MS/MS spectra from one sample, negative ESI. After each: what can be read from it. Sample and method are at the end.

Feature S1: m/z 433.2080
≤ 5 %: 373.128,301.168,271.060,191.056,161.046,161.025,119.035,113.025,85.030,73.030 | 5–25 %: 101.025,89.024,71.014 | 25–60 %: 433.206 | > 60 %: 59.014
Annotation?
Composition C20H33O10-; not identified further. Collision energy 27.5.

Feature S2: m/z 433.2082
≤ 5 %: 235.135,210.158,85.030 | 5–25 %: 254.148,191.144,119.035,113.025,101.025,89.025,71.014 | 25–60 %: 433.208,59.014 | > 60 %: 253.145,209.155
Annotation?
The ion is best explained as C20H33O10-. Collision energy 27.5.

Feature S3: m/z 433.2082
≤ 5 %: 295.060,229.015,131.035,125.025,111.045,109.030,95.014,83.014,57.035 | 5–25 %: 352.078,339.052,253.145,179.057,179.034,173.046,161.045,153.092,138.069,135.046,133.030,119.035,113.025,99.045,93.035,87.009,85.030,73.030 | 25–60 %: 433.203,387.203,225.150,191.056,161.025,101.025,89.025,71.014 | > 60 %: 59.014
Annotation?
[M+HCOO]- of C19H32O8. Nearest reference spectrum icariside B5, CC1=CC(=O)CC(C)(C)C1(O)CCC(C)OC1OC(CO)C(O)C(O)C1O; the fit is partial, so an isomer is as likely. Collision energy 27.5.

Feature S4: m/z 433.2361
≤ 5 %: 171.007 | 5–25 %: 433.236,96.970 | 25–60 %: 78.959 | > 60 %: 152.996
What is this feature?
Fragment formulas: 171.007 C3H8O6P-, 152.996 C3H6O5P-, 96.970 H2O4P-, 78.959 O3P-. Ion C21H38O7P-, likely [M-H]- of C21H39O7P; structure open. Likely class: Glycerophospholipids. Collision energy 27.5.

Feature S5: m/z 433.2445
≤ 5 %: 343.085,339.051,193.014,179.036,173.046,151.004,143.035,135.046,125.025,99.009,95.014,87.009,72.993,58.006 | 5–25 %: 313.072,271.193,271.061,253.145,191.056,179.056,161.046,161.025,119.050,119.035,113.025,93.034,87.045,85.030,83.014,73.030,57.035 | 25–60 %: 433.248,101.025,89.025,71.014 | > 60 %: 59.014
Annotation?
Composition C21H37O9-; not identified further. Collision energy 27.5.

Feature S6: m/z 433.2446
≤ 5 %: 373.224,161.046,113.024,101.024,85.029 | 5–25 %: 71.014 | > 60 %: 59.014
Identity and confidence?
Composition C21H37O9-; not identified further. Collision energy 27.5.

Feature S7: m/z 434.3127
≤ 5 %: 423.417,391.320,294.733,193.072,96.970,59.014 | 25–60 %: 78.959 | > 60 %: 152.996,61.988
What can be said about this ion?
Unknown. Collision energy 27.5.

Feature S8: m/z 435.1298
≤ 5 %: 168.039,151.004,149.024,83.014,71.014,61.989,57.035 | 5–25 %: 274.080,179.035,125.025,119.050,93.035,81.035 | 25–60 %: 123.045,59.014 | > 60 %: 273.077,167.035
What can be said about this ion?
Peaks explained: 273.077 C15H13O5-, 167.035 C8H7O4-, 125.025 C6H5O3-, 123.045 C7H7O2-. C21H24O10, seen as [M-H]-. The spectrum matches Phloridzin, c1(O)ccc(CCC(=O)c2c(O)cc(O)cc2OC2OC(CO)C(O)C(O)C2O)cc1 (MSI level 2). Isomers are not excluded. Compound class: Phenylpropanoids and polyketides / Flavonoids. Collision energy 27.5.

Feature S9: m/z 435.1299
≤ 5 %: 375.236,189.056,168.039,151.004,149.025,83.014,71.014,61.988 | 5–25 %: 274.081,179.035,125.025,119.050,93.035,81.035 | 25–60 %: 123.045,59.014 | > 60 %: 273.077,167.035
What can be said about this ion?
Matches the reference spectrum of Phloridzin. Formula C21H24O10, ion [M-H]-, structure O=C(CCc1ccc(O)cc1)c1c(O)cc(O)cc1OC1OC(CO)C(O)C(O)C1O. No standard was run, so an isomer is possible. Collision energy 27.5.

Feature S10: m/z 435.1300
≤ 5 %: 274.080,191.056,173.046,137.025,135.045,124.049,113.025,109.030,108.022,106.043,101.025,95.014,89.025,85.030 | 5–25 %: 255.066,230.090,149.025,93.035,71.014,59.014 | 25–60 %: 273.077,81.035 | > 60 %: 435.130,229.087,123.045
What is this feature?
Ion C21H23O10-, likely [M-H]- of C21H24O10; structure open. Likely class: Stilbenes. Collision energy 27.5.

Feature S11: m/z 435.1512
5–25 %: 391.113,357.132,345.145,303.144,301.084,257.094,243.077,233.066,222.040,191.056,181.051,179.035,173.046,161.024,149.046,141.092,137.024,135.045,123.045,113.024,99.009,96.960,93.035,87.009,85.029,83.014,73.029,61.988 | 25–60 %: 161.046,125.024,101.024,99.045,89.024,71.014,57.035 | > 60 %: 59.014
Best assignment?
Composition C18H27O12-; not identified further. Collision energy 27.5.

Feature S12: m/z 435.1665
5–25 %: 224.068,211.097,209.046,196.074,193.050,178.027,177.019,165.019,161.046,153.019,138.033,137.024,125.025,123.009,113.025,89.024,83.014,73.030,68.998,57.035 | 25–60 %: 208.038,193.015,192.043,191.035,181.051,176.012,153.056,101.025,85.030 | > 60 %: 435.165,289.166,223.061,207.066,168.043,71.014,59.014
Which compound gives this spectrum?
Ion formula probably C22H27O9-. Collision energy 27.5.

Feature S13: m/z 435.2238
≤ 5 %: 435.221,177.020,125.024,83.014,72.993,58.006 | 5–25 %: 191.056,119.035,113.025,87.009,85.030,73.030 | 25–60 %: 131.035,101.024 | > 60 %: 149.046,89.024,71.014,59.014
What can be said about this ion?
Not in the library, but it fragments like Geranyl 6-O-alpha-L-arabinofuranosyl-beta-D-glucopyranoside (CC(C)=CCCC(C)=CCOC1OC(COC2OC(CO)C(O)C2O)C(O)C(O)C1O) offset by -12.0000 = -C. Formula C20H36O10, [M-H]-. The formula is firmer than the structure. Collision energy 27.5.

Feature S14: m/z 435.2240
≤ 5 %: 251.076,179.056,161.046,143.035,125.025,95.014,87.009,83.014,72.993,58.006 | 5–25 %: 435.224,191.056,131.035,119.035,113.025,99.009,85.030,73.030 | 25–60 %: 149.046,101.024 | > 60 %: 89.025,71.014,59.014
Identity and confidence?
Ion C20H35O10-, likely [M-H]- of C20H36O10; structure open. Collision energy 27.5.

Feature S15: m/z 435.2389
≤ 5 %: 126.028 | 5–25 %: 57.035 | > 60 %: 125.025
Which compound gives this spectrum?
Peaks explained: 125.025 C6H5O3-, 57.035 C3H5O-. Composition C24H35O7-; not identified further. Collision energy 27.5.

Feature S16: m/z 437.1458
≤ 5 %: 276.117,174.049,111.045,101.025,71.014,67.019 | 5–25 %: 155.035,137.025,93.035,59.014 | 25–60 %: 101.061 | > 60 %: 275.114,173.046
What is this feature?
Ion C21H25O10-, likely [M-H]- of C21H26O10; structure open. Collision energy 27.5.

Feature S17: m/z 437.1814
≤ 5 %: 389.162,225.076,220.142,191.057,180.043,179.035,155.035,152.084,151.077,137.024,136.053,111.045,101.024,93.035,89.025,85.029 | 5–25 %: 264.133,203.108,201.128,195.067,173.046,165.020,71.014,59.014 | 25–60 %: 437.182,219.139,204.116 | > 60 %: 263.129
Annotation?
Main product ions: 263.129 C15H19O4-, 219.139 C14H19O2-, 173.046 C7H9O5-. Ion C22H29O9-, likely [M-H]- of C22H30O9; structure open. Likely class: Prenol lipids. Collision energy 27.5.

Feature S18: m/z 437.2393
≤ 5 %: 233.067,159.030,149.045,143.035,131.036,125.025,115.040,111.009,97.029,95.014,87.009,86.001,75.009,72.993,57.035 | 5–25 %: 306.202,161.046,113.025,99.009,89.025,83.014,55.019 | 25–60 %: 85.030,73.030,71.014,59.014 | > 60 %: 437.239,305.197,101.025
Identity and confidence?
Fragment formulas: 305.197 C15H29O6-, 101.025 C4H5O3-, 71.014 C3H3O2-, 59.014 C2H3O2-. Composition C20H37O10-; not identified further. Likely class: Fatty Acyls. Collision energy 27.5.

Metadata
Organism listed for the study: Ilex latifolia
MS platform: Q Exactive
Project: Reference metabolome of Ilex latifolia, several tissues, redundant spectra removed
